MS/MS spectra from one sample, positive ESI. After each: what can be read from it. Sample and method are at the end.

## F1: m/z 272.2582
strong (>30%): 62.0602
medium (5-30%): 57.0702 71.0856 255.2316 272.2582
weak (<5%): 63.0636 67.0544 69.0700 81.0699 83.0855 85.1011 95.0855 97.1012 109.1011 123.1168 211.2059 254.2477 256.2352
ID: [M+H]+ of Myristoyl Ethanolamide (C16H33NO2); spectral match. C(CCCCCCCCC)CCCC(=O)NCCO Shorthand NAE 14:0. Chain, branch and double-bond positions are not determined. (Organic nitrogen compounds > Organonitrogen compounds). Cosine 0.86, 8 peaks. It comes off at 399 s.

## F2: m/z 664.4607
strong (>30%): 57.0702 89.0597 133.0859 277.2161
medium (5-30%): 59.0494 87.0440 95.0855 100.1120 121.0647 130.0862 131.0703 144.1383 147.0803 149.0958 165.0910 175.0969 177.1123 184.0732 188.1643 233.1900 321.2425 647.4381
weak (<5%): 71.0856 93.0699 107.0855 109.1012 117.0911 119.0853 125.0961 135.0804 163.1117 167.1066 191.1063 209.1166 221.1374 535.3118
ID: Fragments: 133.0859 C6H13O3+, 89.0597 C4H9O2+, 57.0702 C4H9+. The ion is C34H66NO11+. It comes off at 399 s.

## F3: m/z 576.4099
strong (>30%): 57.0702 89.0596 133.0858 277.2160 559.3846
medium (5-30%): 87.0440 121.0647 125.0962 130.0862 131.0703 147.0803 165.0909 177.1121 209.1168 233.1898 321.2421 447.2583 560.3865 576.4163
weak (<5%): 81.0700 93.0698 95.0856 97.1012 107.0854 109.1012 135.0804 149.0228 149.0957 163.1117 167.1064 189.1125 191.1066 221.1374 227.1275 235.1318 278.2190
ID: Peaks explained: 559.3846 C30H55O9+, 277.2160 C18H29O2+, 233.1898 C16H25O+, 133.0858 C6H13O3+, 89.0596 C4H9O2+, 57.0702 C4H9+. The ion is C30H58NO9+. It comes off at 400 s.

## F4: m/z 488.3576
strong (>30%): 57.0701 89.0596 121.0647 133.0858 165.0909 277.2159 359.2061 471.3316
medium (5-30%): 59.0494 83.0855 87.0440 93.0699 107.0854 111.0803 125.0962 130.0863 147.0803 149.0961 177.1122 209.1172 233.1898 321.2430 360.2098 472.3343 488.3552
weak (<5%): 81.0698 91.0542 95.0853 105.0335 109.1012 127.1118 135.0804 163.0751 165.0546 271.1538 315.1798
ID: The ion is C26H50NO7+. Class: Benzene and substituted derivatives. It comes off at 400 s.

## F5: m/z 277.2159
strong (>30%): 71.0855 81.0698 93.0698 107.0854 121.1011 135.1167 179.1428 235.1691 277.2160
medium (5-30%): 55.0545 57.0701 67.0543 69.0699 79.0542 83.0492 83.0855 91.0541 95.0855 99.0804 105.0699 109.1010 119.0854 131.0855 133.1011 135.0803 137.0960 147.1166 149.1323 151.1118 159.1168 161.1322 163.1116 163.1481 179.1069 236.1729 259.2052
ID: The ion is C18H29O2+. Possibly formed in the source. It comes off at 401 s.

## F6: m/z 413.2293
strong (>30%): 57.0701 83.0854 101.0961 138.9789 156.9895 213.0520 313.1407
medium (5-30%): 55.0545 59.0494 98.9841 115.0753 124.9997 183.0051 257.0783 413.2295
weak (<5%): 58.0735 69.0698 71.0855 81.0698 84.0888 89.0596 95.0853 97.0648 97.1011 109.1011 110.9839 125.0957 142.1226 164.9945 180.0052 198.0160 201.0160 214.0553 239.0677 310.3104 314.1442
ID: Ion C18H38O8P+, likely [M+H]+ of C18H37O8P; structure open. It comes off at 402 s.
Possible structures for C18H37O8P [M+H]+ (probability): CCCCOCCOP(=O)(OCCOCCCC)OCC(=O)OCCCC (in silico) (17%); something else (83%)

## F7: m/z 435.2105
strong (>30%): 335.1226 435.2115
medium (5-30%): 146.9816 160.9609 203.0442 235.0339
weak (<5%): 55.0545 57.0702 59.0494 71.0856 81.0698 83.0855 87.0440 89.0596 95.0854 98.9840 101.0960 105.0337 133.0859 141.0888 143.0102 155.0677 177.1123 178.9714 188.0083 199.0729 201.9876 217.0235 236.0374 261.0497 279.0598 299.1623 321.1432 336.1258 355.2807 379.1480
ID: Ion C18H37NaO8P+, likely [M+Na]+ of C18H37O8P; structure open. Class: Organic phosphoric acids and derivatives. It comes off at 402 s.
Possible structures for C18H37O8P [M+Na]+ (probability): bis(2-butoxyethyl) 2-(4-oxobutoxy)ethyl phosphate, CCCCOCCOP(=O)(OCCOCCCC)OCCOCCCC=O (22%); CCCCOCCOP(=O)(OCCOCCCC)OCC(=O)OCCCC (in silico) (12%); something else (66%)

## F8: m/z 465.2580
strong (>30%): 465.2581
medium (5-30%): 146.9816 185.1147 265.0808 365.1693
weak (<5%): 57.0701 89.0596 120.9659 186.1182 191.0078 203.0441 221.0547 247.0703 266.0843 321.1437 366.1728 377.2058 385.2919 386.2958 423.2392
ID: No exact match. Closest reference: a known compound, CCCCOCCOP(=O)(OCCOCCCC)OCCOCCC(C)O ([M+Na]+ 437.2275), shifted by +28.0313 (+C2H4). 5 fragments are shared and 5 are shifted. Ion C20H43NaO8P+, neutral C20H43O8P. The formula is firmer than the structure. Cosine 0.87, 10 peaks. It comes off at 403 s.

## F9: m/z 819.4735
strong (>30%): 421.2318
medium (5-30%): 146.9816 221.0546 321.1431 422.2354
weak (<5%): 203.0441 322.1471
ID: The ion is C36H78NaO14P2+. Class: Organic phosphoric acids and derivatives. It comes off at 404 s.

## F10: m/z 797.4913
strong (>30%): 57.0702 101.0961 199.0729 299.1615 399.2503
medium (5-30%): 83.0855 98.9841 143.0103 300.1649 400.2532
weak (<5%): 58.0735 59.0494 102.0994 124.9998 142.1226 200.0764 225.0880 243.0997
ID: The ion is C36H79O14P2+. Class: Organic phosphoric acids and derivatives. It comes off at 405 s.

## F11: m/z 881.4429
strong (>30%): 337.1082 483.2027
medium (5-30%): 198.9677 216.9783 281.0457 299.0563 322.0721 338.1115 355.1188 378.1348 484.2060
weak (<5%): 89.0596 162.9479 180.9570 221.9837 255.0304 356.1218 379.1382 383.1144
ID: No annotation. It comes off at 405 s.

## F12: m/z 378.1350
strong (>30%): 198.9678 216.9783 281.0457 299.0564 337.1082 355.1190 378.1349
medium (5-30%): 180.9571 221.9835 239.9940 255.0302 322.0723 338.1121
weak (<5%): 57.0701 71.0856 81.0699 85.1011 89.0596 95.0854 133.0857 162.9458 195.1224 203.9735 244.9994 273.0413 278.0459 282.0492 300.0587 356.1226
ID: No annotation. It comes off at 407 s.

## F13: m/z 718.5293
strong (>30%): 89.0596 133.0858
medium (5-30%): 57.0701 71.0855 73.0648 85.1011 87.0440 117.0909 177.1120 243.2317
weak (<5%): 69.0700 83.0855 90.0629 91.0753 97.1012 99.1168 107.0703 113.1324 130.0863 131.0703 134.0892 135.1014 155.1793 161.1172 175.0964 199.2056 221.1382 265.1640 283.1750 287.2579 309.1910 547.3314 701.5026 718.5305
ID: Ion C35H76NO13+, likely [M+NH4]+ of C35H72O13; structure open. Class: Organooxygen compounds. It comes off at 411 s.
Possible structures for C35H72O13 [M+NH4]+ (probability): CCCCCCCCCCCOCCOCCOCCOCCOCCOCCOCCOCCOCCOCCOCCOCCO (48%); something else (52%)

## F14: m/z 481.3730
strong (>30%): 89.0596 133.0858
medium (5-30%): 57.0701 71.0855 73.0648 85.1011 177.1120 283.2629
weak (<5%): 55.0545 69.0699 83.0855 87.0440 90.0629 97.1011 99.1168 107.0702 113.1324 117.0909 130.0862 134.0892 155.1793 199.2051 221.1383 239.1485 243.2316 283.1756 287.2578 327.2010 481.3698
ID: Main product ions: 133.0858 C6H13O3+, 89.0596 C4H9O2+, 71.0855 C5H11+, 57.0701 C4H9+. Ion C25H53O8+, likely [M+H]+ of C25H52O8; structure open. Class: Organooxygen compounds. It comes off at 413 s.
Possible structures for C25H52O8 [M+H]+ (probability): CCCCCCCCCCCOCCOCCOCCOCCOCCOCCOCCO (30%); something else (70%)

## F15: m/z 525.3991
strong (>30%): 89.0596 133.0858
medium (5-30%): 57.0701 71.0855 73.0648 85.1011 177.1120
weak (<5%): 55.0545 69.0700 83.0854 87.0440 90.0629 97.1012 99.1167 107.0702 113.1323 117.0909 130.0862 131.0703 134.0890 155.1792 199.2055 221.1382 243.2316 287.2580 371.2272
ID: The ion is C27H57O9+. Class: Organooxygen compounds. It comes off at 414 s.

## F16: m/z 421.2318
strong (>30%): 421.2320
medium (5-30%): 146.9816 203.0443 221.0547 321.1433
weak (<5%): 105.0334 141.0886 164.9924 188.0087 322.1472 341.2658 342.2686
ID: Ion C18H39NaO7P+, likely [M+Na]+ of C18H39O7P; structure open. Class: Organic phosphoric acids and derivatives. It comes off at 414 s.
Possible structures for C18H39O7P [M+Na]+ (probability): Tri(butoxyethyl)phosphate, CCCCOCCOP(=O)(OCCOCCCC)OCCOCCCC (17%); something else (83%)

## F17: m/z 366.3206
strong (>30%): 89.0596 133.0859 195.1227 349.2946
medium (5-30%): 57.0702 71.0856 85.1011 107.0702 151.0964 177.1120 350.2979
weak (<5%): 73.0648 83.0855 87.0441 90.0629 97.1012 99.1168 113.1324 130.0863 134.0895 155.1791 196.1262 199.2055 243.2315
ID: Fragment formulas: 349.2946 C19H41O5+, 195.1227 C8H19O5+, 71.0856 C5H11+, 57.0702 C4H9+. Ion C19H44NO5+, likely [M+NH4]+ of C19H40O5; structure open. Class: Organooxygen compounds. It comes off at 415 s.
Possible structures for C19H40O5 [M+NH4]+ (probability): 2-[2-[2-(2-undecoxyethoxy)ethoxy]ethoxy]ethanol, CCCCCCCCCCCOCCOCCOCCOCCO (50%); 2-[2-[2-[2-(9-methyldecoxy)ethoxy]ethoxy]ethoxy]ethanol, CC(C)CCCCCCCCOCCOCCOCCOCCO (4%); something else (46%)

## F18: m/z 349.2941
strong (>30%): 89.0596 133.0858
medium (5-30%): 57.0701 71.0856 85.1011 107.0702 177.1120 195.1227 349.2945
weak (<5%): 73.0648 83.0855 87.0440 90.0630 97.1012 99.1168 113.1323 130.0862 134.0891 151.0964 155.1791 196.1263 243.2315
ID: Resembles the [M+H]+ spectrum of 3,6,9,12-Tetraoxatetracosan-1-ol (CCCCCCCCCCCCOCCOCCOCCOCCO, m/z 363.3105); the precursor differs by -CH2. (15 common, 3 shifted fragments) So [M+H]+ of C19H40O5. Suggests one CH2 fewer (demethylated form or lower homolog). The scaffold is a hypothesis. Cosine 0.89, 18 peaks. Possibly an in-source product of F17. It comes off at 415 s.

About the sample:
Source given for the study: built environment
MS platform: Q Exactive
Material: metal surface swab
Extract: 50% ethanol
Setting: teaching building
Method: C18 positive ESI Q Exactive Plus
Surface location: floor_addIfOfficeOrLab
Title: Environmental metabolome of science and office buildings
Keywords: built environment
